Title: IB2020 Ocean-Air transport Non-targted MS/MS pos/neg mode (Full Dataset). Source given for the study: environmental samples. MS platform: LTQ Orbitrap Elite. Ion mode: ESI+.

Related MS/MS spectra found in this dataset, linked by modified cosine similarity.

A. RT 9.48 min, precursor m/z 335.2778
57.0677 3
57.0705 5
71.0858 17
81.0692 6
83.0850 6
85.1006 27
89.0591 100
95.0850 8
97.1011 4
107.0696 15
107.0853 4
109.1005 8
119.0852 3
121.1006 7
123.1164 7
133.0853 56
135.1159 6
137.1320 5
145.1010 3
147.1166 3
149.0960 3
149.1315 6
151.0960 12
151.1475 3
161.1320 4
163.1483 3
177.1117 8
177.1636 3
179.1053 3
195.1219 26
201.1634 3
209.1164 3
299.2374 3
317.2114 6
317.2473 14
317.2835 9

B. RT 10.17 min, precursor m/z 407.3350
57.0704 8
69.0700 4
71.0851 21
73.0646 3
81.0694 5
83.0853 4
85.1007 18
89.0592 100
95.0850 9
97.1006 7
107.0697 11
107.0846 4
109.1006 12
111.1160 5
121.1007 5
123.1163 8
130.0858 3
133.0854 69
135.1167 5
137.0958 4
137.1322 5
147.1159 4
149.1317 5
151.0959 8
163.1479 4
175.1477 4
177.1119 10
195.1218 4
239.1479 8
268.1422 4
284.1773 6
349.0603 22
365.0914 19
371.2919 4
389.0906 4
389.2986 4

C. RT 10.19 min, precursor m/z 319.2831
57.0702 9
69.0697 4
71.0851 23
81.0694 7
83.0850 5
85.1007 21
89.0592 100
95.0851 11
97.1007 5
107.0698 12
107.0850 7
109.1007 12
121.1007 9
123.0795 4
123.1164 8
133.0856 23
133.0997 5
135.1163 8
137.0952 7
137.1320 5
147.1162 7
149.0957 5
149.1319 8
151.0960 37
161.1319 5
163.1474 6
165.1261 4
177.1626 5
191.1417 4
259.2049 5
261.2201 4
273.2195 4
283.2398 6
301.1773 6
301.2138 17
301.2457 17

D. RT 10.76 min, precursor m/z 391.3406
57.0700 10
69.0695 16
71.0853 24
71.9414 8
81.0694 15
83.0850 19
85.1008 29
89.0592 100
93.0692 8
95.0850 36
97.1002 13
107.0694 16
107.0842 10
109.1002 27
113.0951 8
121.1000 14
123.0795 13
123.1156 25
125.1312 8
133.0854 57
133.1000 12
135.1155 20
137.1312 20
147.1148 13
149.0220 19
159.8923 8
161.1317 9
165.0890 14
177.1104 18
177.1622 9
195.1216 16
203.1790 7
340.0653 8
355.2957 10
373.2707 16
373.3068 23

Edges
B - C: 88.0519 (+C4H8O2)
B - D: 15.9944 (+O)
A - C: 15.9947 (+O)

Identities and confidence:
B: Fragments: 85.1007 C6H13+, 71.0851 C5H11+. [M+H]+ of C22H46O6. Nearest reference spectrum Laureth-5, CCCCCCCCCCCCOCCOCCOCCOCCOCCO; the fit is partial, so an isomer is as likely. Chain, branch and double-bond positions are not determined. Belongs to Organic oxygen compounds > Organooxygen compounds.
C: B -C4H8O2, so C18H38O4 as [M+H]+; structure inferred from the neighbour only.
D: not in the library; C22H46O5 as [M+H]+, related to B by -O. Most simply one oxygen fewer (a deoxy form), position undetermined.
A: Fragment formulas: 195.1219 C8H19O5+, 85.1006 C6H13+. C18H39O5+; most likely C18H38O5 as [M+H]+. No structure assigned. Likely class: Organooxygen compounds.
